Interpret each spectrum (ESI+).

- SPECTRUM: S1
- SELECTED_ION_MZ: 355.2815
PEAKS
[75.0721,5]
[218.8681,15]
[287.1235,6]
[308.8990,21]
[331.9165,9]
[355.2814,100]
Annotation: Unassigned. tR 6.5 min.

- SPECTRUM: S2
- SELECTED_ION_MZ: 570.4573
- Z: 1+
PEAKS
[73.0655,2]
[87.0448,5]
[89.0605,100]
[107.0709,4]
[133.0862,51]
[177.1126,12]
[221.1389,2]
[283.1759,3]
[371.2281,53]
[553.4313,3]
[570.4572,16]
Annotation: Likely formula C29H60O9 ([M+NH4]+, ion C29H64NO9+). Estimated probability 0.95. tR 6.5 min.
Candidates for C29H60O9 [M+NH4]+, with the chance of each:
- CCCCCCCCCCCC(C)OCCOCCOCCOCCOCCOCCOCCOCCO 0.26
- CCCCCCCCCCCCCOCCOCCOCCOCCOCCOCCOCCOCCO 0.14
- CCCCCCCCCCC(CC)OCCOCCOCCOCCOCCOCCOCCOCCO (in silico) 0.04
- CCCCCCC(CCCCCC)OCCOCCOCCOCCOCCOCCOCCOCCO (in silico) 0.03
- none of these 0.53
Peaks:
- 87.0448 C4H7O2+
- 89.0605 C4H9O2+
- 133.0862 C6H13O3+
- 177.1126 C8H17O4+
- 371.2281 C16H35O9+ (C13H29N lost)
- 570.4572 C29H64NO9+ (precursor)

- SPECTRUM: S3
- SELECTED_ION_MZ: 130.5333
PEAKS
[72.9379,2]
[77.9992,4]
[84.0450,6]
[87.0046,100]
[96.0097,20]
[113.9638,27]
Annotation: No annotation. tR 6.5 min.

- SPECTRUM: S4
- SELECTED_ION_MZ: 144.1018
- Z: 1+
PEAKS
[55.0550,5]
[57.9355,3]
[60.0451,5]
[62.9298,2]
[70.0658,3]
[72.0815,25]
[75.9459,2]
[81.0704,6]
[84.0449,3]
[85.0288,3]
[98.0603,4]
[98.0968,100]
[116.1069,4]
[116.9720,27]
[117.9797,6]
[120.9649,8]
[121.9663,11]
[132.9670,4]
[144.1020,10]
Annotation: Composition C7H14NO2+; not identified further. Estimated probability 1.00. tR 6.5 min.
Peaks:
- 55.0550 C4H7+ (C3H7NO2 lost)
- 60.0451 C2H6NO+ (C5H8O lost)
- 72.0815 C4H10N+ (C3H4O2 lost)
- 81.0704 C6H9+ (CH5NO2 lost)
- 98.0968 C6H12N+ (CH2O2 lost)
- 144.1020 C7H14NO2+ (precursor)

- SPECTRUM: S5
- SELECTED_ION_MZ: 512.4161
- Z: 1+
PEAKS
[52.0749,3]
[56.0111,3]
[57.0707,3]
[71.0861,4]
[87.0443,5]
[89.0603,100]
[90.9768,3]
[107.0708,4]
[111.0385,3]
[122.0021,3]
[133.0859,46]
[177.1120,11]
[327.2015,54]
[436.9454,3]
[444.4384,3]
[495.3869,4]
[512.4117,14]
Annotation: Likely formula C26H54O8 ([M+NH4]+, ion C26H58NO8+). Estimated probability 0.95. tR 6.6 min.
Candidates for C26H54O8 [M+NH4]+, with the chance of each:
- Dodecylheptaglycol, CCCCCCCCCCCCOCCOCCOCCOCCOCCOCCOCCO 0.30
- CCCCCCCCCCC(C)OCCOCCOCCOCCOCCOCCOCCO (in silico) 0.05
- none of these 0.65
Peaks:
- 87.0443 C4H7O2+
- 89.0603 C4H9O2+
- 107.0708 C4H11O3+
- 133.0859 C6H13O3+
- 177.1120 C8H17O4+
- 327.2015 C14H31O8+ (C12H27N lost)
- 512.4117 C26H58NO8+ (precursor)

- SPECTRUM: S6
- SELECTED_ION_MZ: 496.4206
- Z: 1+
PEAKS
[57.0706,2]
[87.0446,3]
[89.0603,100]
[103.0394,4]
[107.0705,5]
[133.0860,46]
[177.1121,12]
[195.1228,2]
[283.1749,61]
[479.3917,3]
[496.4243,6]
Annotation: Likely formula C26H54O7 ([M+NH4]+, ion C26H58NO7+). Class: Organooxygen compounds. Estimated probability 0.92. tR 6.6 min.
Candidates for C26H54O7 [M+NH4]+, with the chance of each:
- 3,6,9,12,15,18-Hexaoxadotriacontan-1-ol, CCCCCCCCCCCCCCOCCOCCOCCOCCOCCOCCO 0.30
- CCCCCCCCCCCCC(C)OCCOCCOCCOCCOCCOCCO (in silico) 0.07
- none of these 0.63
Peaks:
- 107.0705 C4H11O3+
- 283.1749 C12H27O7+
- 496.4243 C26H58NO7+ (precursor)

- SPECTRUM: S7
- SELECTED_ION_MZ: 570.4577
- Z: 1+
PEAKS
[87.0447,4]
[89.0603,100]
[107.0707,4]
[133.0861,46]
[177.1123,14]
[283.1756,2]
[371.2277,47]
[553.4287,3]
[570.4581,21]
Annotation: Likely formula C29H60O9 ([M+NH4]+, ion C29H64NO9+). Estimated probability 0.95. tR 6.6 min.
Candidates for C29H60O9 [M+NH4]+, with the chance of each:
- CCCCCCCCCCCC(C)OCCOCCOCCOCCOCCOCCOCCOCCO 0.26
- CCCCCCCCCCCCCOCCOCCOCCOCCOCCOCCOCCOCCO 0.14
- CCCCCCCCCCC(CC)OCCOCCOCCOCCOCCOCCOCCOCCO (in silico) 0.04
- CCCCCCC(CCCCCC)OCCOCCOCCOCCOCCOCCOCCOCCO (in silico) 0.03
- none of these 0.53
Peaks:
- 87.0447 C4H7O2+
- 89.0603 C4H9O2+
- 133.0861 C6H13O3+
- 177.1123 C8H17O4+
- 371.2277 C16H35O9+ (C13H29N lost)
- 570.4581 C29H64NO9+ (precursor)

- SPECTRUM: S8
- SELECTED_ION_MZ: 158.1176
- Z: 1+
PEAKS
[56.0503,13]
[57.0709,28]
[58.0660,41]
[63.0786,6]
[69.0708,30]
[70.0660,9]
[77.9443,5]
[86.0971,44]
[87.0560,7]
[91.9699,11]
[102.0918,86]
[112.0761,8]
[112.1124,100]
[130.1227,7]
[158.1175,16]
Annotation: Likely formula C8H15NO2 ([M+H]+, ion C8H16NO2+). Estimated probability 0.93. tR 6.6 min.
Peaks:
- 56.0503 C3H6N+ (C5H10O2 lost)
- 57.0709 C4H9+ (C4H7NO2 lost)
- 58.0660 C3H8N+ (C5H8O2 lost)
- 69.0708 C5H9+ (C3H7NO2 lost)
- 70.0660 C4H8N+ (C4H8O2 lost)
- 86.0971 C5H12N+ (C3H4O2 lost)
- 102.0918 C5H12NO+ (C3H4O lost)
- 112.0761 C6H10NO+ (C2H6O lost)
- 112.1124 C7H14N+ (CH2O2 lost)
- 130.1227 C7H16NO+ (CO lost)
- 158.1175 C8H16NO2+ (precursor)

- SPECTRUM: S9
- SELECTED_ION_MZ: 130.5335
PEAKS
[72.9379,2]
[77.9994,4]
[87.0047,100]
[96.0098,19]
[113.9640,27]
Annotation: Not annotated. tR 6.7 min.

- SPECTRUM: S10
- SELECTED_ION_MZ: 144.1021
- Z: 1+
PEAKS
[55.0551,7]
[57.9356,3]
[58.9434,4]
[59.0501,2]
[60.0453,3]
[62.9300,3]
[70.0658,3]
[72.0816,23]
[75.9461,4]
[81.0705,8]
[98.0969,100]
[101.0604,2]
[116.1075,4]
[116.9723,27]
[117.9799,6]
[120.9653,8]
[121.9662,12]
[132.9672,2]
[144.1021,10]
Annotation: Composition C7H14NO2+; not identified further. Class: Carboxylic acids and derivatives. Estimated probability 1.00. tR 6.7 min.
Peaks:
- 55.0551 C4H7+ (C3H7NO2 lost)
- 72.0816 C4H10N+ (C3H4O2 lost)
- 81.0705 C6H9+ (CH5NO2 lost)
- 98.0969 C6H12N+ (CH2O2 lost)
- 144.1021 C7H14NO2+ (precursor)

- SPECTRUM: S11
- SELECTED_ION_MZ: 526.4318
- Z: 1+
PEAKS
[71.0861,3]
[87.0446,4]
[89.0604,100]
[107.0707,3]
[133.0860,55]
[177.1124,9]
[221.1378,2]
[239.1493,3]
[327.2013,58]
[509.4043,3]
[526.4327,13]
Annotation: Likely formula C27H56O8 ([M+NH4]+, ion C27H60NO8+). Class: Organooxygen compounds. Estimated probability 0.99. tR 6.7 min.
Candidates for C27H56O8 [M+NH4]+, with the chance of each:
- CCCCCCCCCCCCCOCCOCCOCCOCCOCCOCCOCCO 0.19
- CCCCCCCCCCCC(C)OCCOCCOCCOCCOCCOCCOCCO (in silico) 0.10
- none of these 0.71
Peaks:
- 87.0446 C4H7O2+
- 327.2013 C14H31O8+ (C13H29N lost)
- 526.4327 C27H60NO8+ (precursor)

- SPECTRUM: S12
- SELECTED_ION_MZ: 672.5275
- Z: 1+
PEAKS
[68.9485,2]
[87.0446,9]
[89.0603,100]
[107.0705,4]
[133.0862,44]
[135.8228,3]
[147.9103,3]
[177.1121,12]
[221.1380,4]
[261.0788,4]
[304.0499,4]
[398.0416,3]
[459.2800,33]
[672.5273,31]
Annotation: Likely formula C34H70O11 ([M+NH4]+, ion C34H74NO11+). Estimated probability 0.92. tR 6.7 min.
Candidates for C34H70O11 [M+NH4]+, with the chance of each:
- CCCCCCCCCCCCCCOCCOCCOCCOCCOCCOCCOCCOCCOCCOCCO 0.28
- CCCCCCCCCCCCC(C)OCCOCCOCCOCCOCCOCCOCCOCCOCCOCCO (in silico) 0.05
- none of these 0.67
Peaks:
- 87.0446 C4H7O2+
- 89.0603 C4H9O2+
- 133.0862 C6H13O3+
- 177.1121 C8H17O4+
- 221.1380 C10H21O5+
- 459.2800 C20H43O11+
- 672.5273 C34H74NO11+ (precursor)

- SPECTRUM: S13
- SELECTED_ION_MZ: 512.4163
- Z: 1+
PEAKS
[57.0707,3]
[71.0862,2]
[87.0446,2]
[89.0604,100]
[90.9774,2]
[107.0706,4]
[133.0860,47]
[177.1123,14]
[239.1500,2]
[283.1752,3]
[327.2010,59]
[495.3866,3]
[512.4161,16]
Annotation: Likely formula C26H54O8 ([M+NH4]+, ion C26H58NO8+). Estimated probability 0.96. tR 6.7 min.
Candidates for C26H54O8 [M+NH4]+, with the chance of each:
- Dodecylheptaglycol, CCCCCCCCCCCCOCCOCCOCCOCCOCCOCCOCCO 0.30
- CCCCCCCCCCC(C)OCCOCCOCCOCCOCCOCCOCCO (in silico) 0.05
- none of these 0.65
Peaks:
- 89.0604 C4H9O2+
- 107.0706 C4H11O3+
- 133.0860 C6H13O3+
- 177.1123 C8H17O4+
- 327.2010 C14H31O8+ (C12H27N lost)
- 512.4161 C26H58NO8+ (precursor)

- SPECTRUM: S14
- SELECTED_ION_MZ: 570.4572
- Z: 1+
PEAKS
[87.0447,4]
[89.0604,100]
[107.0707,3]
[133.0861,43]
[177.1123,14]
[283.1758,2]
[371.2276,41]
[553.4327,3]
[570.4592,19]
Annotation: Likely formula C29H60O9 ([M+NH4]+, ion C29H64NO9+). Estimated probability 0.96. tR 6.8 min.
Candidates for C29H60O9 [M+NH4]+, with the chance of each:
- CCCCCCCCCCCC(C)OCCOCCOCCOCCOCCOCCOCCOCCO 0.26
- CCCCCCCCCCCCCOCCOCCOCCOCCOCCOCCOCCOCCO 0.14
- CCCCCCCCCCC(CC)OCCOCCOCCOCCOCCOCCOCCOCCO (in silico) 0.04
- CCCCCCC(CCCCCC)OCCOCCOCCOCCOCCOCCOCCOCCO (in silico) 0.03
- none of these 0.53
Peaks:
- 89.0604 C4H9O2+
- 133.0861 C6H13O3+
- 177.1123 C8H17O4+
- 371.2276 C16H35O9+ (C13H29N lost)
- 570.4592 C29H64NO9+ (precursor)

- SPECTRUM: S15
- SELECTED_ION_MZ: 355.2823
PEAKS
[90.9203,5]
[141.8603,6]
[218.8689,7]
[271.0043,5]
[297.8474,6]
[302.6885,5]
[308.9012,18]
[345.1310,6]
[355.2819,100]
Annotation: Unassigned. tR 6.8 min.

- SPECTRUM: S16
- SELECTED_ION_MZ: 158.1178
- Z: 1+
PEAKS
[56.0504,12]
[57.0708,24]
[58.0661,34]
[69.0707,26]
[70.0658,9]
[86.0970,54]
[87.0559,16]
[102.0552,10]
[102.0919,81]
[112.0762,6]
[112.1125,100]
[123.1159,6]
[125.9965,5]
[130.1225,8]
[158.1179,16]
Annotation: Likely formula C8H15NO2 ([M+H]+, ion C8H16NO2+). Estimated probability 0.93. tR 6.8 min.
Peaks:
- 56.0504 C3H6N+ (C5H10O2 lost)
- 57.0708 C4H9+ (C4H7NO2 lost)
- 58.0661 C3H8N+ (C5H8O2 lost)
- 69.0707 C5H9+ (C3H7NO2 lost)
- 70.0658 C4H8N+ (C4H8O2 lost)
- 86.0970 C5H12N+ (C3H4O2 lost)
- 102.0552 C4H8NO2+ (C4H8 lost)
- 102.0919 C5H12NO+ (C3H4O lost)
- 112.0762 C6H10NO+ (C2H6O lost)
- 112.1125 C7H14N+ (CH2O2 lost)
- 130.1225 C7H16NO+ (CO lost)
- 158.1179 C8H16NO2+ (precursor)

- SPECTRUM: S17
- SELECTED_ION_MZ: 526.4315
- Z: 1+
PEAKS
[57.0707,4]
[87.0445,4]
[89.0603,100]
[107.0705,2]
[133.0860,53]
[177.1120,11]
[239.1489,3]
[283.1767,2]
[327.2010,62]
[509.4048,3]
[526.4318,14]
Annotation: Likely formula C27H56O8 ([M+NH4]+, ion C27H60NO8+). Estimated probability 0.99. tR 6.8 min.
Candidates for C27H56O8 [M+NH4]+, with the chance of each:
- CCCCCCCCCCCCCOCCOCCOCCOCCOCCOCCOCCO 0.19
- CCCCCCCCCCCC(C)OCCOCCOCCOCCOCCOCCOCCO (in silico) 0.10
- none of these 0.71
Peaks:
- 327.2010 C14H31O8+ (C13H29N lost)
- 526.4318 C27H60NO8+ (precursor)

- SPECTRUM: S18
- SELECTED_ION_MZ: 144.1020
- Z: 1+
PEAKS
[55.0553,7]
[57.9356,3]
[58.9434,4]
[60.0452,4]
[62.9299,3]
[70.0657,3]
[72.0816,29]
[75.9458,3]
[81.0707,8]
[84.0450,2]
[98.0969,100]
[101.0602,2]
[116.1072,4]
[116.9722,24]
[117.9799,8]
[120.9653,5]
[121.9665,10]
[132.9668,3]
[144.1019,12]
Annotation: Composition C7H14NO2+; not identified further. Estimated probability 1.00. tR 6.8 min.
Peaks:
- 55.0553 C4H7+ (C3H7NO2 lost)
- 72.0816 C4H10N+ (C3H4O2 lost)
- 81.0707 C6H9+ (CH5NO2 lost)
- 98.0969 C6H12N+ (CH2O2 lost)
- 144.1019 C7H14NO2+ (precursor)

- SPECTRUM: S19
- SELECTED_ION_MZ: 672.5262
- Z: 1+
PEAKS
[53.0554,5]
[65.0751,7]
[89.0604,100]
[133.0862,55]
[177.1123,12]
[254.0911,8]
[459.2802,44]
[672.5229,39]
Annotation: Likely formula C34H70O11 ([M+NH4]+, ion C34H74NO11+). Estimated probability 0.91. tR 6.8 min.
Candidates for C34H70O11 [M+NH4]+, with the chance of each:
- CCCCCCCCCCCCCCOCCOCCOCCOCCOCCOCCOCCOCCOCCOCCO 0.28
- CCCCCCCCCCCCC(C)OCCOCCOCCOCCOCCOCCOCCOCCOCCOCCO (in silico) 0.05
- none of these 0.67
Peaks:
- 89.0604 C4H9O2+
- 133.0862 C6H13O3+
- 177.1123 C8H17O4+
- 459.2802 C20H43O11+
- 672.5229 C34H74NO11+ (precursor)

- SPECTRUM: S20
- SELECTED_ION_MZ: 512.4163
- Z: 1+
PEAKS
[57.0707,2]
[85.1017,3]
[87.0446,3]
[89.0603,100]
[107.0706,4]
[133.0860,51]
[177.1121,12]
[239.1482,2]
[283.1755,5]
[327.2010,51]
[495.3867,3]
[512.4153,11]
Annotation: Likely formula C26H54O8 ([M+NH4]+, ion C26H58NO8+). Class: Organooxygen compounds. Estimated probability 0.96. tR 6.9 min.
Candidates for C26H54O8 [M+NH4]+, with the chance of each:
- Dodecylheptaglycol, CCCCCCCCCCCCOCCOCCOCCOCCOCCOCCOCCO 0.30
- CCCCCCCCCCC(C)OCCOCCOCCOCCOCCOCCOCCO (in silico) 0.05
- none of these 0.65
Peaks:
- 89.0603 C4H9O2+
- 133.0860 C6H13O3+
- 177.1121 C8H17O4+
- 283.1755 C12H27O7+
- 327.2010 C14H31O8+ (C12H27N lost)
- 512.4153 C26H58NO8+ (precursor)

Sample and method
Source: Solanum tuberosum
Acquired on: Orbitrap
Sample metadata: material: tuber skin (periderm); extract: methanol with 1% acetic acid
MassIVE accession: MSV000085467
